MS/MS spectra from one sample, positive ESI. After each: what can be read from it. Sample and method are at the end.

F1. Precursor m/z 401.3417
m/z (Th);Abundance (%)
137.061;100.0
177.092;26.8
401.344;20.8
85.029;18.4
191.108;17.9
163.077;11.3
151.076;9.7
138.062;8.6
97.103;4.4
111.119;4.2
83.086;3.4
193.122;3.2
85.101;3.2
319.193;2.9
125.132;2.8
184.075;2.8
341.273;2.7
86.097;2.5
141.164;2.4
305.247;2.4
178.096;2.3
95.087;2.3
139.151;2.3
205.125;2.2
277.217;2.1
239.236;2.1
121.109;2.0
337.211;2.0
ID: Ion formula C27H45O2+; adduct and structure open. Class: Prenol lipids. Confidence 0.99. Elutes at 9.1 min.
Possible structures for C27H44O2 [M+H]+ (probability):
  CC(=CCCC1(C)CCc2cc(O)cc(C)c2O1)CCCC(C)CCCC(C)C 0.30
  not listed 0.70
Assigned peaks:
  401.344 = C27H45O2+ (precursor)
  191.108 = C12H15O2+
  177.092 = C11H13O2+
  163.077 = C10H11O2+
  151.076 = C9H11O2+
  137.061 = C8H9O2+
  85.029 = C4H5O2+

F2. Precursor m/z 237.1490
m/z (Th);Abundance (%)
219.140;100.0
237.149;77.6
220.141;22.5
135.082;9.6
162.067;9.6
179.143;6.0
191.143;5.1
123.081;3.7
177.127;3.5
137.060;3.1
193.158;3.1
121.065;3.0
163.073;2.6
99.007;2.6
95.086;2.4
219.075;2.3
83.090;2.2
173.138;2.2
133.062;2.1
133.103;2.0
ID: Ion formula C14H21O3+; adduct and structure open. Confidence 0.99. Elutes at 8.3 min.
Assigned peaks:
  237.149 = C14H21O3+ (precursor)
  219.140 = C14H19O2+ loss of H2O
  191.143 = C13H19O+ loss of CH2O2
  179.143 = C12H19O+ loss of C2H2O2
  135.082 = C9H11O+

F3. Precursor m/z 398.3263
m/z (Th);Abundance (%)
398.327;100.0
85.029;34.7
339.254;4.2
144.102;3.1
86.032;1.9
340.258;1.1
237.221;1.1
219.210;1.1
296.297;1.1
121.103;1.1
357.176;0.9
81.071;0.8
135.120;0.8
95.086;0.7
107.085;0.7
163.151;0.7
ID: Ion formula C23H44NO4+; adduct and structure open. Class: Fatty Acyls. Confidence 1.00. Elutes at 8.3 min.
Assigned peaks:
  398.327 = C23H44NO4+ (precursor)
  339.254 = C20H35O4+ loss of C3H9N
  144.102 = C7H14NO2+
  85.029 = C4H5O2+

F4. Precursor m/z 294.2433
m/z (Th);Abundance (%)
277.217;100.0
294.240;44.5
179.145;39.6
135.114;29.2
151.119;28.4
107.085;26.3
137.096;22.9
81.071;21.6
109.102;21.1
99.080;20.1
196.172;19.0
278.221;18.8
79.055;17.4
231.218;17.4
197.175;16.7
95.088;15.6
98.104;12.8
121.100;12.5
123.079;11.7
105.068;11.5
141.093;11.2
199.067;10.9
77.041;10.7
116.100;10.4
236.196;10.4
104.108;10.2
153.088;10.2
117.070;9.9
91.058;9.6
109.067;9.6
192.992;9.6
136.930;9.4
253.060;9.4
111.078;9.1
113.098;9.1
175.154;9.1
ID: Ion formula C18H32NO2+; adduct and structure open. Confidence 0.99. Elutes at 7.9 min.
Assigned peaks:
  277.217 = C18H29O2+ loss of NH3
  179.145 = C12H19O+
  141.093 = C8H13O2+
  137.096 = C9H13O+
  117.070 = C9H9+
  109.102 = C8H13+
  107.085 = C8H11+
  104.108 = C5H14NO+
  99.080 = C6H11O+
  81.071 = C6H9+
  79.055 = C6H7+

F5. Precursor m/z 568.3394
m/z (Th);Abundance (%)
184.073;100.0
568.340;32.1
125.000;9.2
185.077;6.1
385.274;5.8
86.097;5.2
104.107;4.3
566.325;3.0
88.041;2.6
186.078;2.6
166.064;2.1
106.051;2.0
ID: Lipid: LPC 22:6 (C30H50NO7P, [M+H]+). Double-bond position and branching are not determined. Elutes at 8.1 min.
Assigned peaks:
  568.340 = C30H51NO7P+ (precursor)
  385.274 = C18H42O6P+
  184.073 = C5H15NO4P+
  125.000 = C2H6O4P+
  104.107 = C5H14NO+
  86.097 = C5H12N+

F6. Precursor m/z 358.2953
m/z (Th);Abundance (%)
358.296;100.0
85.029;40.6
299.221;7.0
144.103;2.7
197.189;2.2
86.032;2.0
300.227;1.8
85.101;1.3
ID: acylcarnitine; CAR 13:0; C20H39NO4; [M+H]+. Elutes at 7.5 min.
Assigned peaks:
  358.296 = C20H40NO4+ (precursor)
  144.103 = C7H14NO2+
  85.029 = C4H5O2+

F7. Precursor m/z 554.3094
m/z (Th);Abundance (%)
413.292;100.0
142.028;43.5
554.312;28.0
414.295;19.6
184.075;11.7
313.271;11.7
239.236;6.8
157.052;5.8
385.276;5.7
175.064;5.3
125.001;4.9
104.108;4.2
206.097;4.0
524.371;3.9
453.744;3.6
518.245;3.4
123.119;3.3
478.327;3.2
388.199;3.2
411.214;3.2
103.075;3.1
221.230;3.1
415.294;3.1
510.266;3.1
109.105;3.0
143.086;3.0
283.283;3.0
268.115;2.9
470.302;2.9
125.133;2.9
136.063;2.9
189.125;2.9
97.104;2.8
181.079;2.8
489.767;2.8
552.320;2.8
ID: Ion formula C25H49NO10P+; adduct and structure open. Class: Glycerophospholipids. Confidence 0.97. Elutes at 8.5 min.
Assigned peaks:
  554.312 = C25H49NO10P+ (precursor)
  413.292 = C23H41O6+
  206.097 = C15H12N+
  142.028 = C2H9NO4P+
  125.001 = C2H6O4P+
  104.108 = C5H14NO+

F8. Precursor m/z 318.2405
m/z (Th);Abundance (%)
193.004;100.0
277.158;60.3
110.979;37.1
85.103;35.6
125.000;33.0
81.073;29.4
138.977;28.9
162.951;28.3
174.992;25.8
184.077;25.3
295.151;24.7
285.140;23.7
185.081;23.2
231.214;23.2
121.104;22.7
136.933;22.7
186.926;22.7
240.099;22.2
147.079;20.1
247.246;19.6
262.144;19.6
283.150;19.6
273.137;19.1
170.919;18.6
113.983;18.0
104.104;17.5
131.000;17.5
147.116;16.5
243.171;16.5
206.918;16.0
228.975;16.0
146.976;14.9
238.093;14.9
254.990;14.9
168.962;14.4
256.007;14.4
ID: No annotation. Elutes at 8.5 min.

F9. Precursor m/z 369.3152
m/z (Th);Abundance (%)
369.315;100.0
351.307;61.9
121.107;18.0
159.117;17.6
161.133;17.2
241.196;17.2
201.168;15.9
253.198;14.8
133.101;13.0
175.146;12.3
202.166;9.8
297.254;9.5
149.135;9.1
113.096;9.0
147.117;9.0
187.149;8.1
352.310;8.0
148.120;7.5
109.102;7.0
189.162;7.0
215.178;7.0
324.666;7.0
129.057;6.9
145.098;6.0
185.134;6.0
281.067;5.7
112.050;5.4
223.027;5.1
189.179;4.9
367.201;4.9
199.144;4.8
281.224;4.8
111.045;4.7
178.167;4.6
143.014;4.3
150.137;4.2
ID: Ion formula C26H41O+; adduct and structure open. Confidence 0.97. Elutes at 9.1 min.
Possible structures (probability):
  CC(=O)CCCC(C)C1CCC2C3CC=C4CC(O)CCC4(C)C3CCC12C as [M+H-H2O]+ 0.15
  CCC(=O)CCC(C)C1CCC2C3CC=C4CC(O)CCC4(C)C3CCC12C as [M+H-H2O]+ 0.07
  CC(CC1=CCCC1)C1CCC2C3CC=C4CC(O)CCC4C3CCC12C as [M+H]+ 0.05
  not listed 0.73
Assigned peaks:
  369.315 = C26H41O+ (precursor)
  351.307 = C26H39+ loss of H2O
  253.198 = C19H25+
  241.196 = C18H25+
  187.149 = C14H19+
  185.134 = C14H17+
  161.133 = C12H17+
  159.117 = C12H15+
  147.117 = C11H15+
  133.101 = C10H13+
  109.102 = C8H13+

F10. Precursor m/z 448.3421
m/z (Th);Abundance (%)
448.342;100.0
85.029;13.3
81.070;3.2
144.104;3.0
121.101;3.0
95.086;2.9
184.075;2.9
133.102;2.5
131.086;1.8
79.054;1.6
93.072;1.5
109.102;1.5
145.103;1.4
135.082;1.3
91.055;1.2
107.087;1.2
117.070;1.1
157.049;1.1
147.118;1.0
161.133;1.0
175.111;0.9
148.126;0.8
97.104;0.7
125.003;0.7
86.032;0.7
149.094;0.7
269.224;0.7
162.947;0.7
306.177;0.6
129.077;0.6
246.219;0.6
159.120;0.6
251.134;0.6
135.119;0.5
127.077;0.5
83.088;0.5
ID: Level 3: C27H45NO4 | [M+H]+ | CAR 20:4 or isomer. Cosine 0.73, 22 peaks. Elutes at 8.6 min.
Assigned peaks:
  448.342 = C27H46NO4+ (precursor)
  161.133 = C12H17+
  147.118 = C11H15+
  145.103 = C11H13+
  135.082 = C9H11O+
  133.102 = C10H13+
  131.086 = C10H11+
  109.102 = C8H13+
  107.087 = C8H11+
  95.086 = C7H11+
  91.055 = C7H7+
  85.029 = C4H5O2+
  81.070 = C6H9+
  79.054 = C6H7+

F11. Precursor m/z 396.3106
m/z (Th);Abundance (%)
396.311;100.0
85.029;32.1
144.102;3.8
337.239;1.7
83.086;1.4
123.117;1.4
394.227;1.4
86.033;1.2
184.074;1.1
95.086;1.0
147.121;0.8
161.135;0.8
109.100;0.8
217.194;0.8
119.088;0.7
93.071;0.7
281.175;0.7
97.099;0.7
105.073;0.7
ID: [M+H]+ of CAR 16:2, C23H41NO4 (rule-based lipid annotation). Elutes at 7.8 min.
Assigned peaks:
  396.311 = C23H42NO4+ (precursor)
  337.239 = C20H33O4+ loss of C3H9N
  144.102 = C7H14NO2+
  123.117 = C9H15+
  85.029 = C4H5O2+
  83.086 = C6H11+

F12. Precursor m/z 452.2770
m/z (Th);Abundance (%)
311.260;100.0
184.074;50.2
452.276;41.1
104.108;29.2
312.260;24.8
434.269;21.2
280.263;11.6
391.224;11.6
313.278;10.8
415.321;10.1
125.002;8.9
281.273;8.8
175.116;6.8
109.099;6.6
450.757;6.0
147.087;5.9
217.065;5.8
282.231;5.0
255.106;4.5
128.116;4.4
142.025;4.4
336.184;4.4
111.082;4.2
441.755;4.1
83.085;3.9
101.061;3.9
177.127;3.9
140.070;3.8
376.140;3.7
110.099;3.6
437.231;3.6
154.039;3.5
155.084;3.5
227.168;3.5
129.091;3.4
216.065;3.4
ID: Ion formula C21H43NO7P+; adduct and structure open. Class: Glycerophospholipids. Confidence 0.99. Elutes at 7.8 min.
Assigned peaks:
  452.276 = C21H43NO7P+ (precursor)
  434.269 = C21H41NO6P+ loss of H2O
  311.260 = C19H35O3+
  184.074 = C5H15NO4P+
  104.108 = C5H14NO+

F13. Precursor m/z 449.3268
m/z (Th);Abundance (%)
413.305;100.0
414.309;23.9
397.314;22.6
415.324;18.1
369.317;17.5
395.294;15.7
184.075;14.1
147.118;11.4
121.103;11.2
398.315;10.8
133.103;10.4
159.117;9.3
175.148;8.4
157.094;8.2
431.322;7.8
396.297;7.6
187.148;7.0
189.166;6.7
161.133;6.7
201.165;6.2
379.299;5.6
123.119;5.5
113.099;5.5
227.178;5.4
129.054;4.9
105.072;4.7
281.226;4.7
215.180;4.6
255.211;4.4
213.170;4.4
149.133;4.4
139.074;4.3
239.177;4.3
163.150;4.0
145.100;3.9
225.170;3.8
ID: Ion formula C27H45O5+; adduct and structure open. Class: Steroids and steroid derivatives. Confidence 0.99. Elutes at 7.9 min.
Possible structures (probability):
  CC(CCC(O)C(C)C(=O)O)C1CCC2C3C(O)C=C4CC(O)CCC4(C)C3CCC12C as [M+H]+ 0.15
  CC(CCC(O)C(C)C(=O)O)C1CCC2C3C(O)CC4CC(O)CCC4(C)C3CC(O)C12C as [M+H-H2O]+ 0.04
  not listed 0.81
Assigned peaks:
  413.305 = C27H41O3+ loss of 2 H2O
  369.317 = C26H41O+ loss of CH4O4
  255.211 = C19H27+
  215.180 = C16H23+
  201.165 = C15H21+
  189.166 = C14H21+
  184.075 = C9H12O4+•
  161.133 = C12H17+
  149.133 = C11H17+
  147.118 = C11H15+
  133.103 = C10H13+

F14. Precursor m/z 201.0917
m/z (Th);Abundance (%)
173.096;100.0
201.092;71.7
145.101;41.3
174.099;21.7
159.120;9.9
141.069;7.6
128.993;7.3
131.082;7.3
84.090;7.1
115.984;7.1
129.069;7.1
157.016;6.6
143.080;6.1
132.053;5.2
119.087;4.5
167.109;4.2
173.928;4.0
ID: Ion formula C13H13O2+; adduct and structure open. Another ion of the same compound would help confirm this. Confidence 0.92. Elutes at 7.8 min.
Assigned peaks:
  201.092 = C13H13O2+ (precursor)
  173.096 = C12H13O+ loss of CO

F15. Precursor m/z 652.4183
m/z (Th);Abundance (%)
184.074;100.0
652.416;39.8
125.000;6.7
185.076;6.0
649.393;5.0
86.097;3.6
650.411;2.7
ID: Ion formula C32H63NO10P+; adduct and structure open. Class: Glycerophospholipids. Confidence 0.99. Elutes at 9.0 min.
Assigned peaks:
  184.074 = C5H15NO4P+
  125.000 = C2H6O4P+

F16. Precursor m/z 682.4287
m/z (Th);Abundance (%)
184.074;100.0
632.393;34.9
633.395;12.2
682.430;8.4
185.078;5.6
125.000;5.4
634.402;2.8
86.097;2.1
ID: Unassigned. Elutes at 8.8 min.

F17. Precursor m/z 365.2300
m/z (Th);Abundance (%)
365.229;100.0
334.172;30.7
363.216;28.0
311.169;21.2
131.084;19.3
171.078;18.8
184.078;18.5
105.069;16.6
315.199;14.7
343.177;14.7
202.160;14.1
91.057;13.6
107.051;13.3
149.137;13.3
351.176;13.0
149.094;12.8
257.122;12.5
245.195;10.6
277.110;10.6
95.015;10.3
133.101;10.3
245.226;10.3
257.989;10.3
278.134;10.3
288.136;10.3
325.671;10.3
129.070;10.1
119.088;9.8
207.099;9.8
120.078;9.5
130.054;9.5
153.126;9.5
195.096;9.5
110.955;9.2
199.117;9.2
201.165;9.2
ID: Unassigned. Elutes at 7.8 min.

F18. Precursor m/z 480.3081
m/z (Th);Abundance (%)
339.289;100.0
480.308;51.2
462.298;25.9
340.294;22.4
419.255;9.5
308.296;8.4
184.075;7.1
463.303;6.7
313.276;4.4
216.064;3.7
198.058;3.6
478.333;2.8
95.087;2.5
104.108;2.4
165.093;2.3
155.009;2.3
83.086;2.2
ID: Ion formula C23H47NO7P+; adduct and structure open. Class: Glycerophospholipids. Confidence 1.00. Elutes at 8.5 min.
Assigned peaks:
  480.308 = C23H47NO7P+ (precursor)
  339.289 = C21H39O3+
  313.276 = C19H37O3+
  308.296 = C20H38NO+
  184.075 = C5H15NO4P+

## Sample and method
Source: Mus musculus
Instrument: maXis 4G
Preparation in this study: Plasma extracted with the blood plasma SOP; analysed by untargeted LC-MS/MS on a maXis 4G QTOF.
Group: germ-free mouse
Data set: Nobel twin study blood plasma
Keywords: blood, serum, twins, NAFLD, Cirrhosis
MassIVE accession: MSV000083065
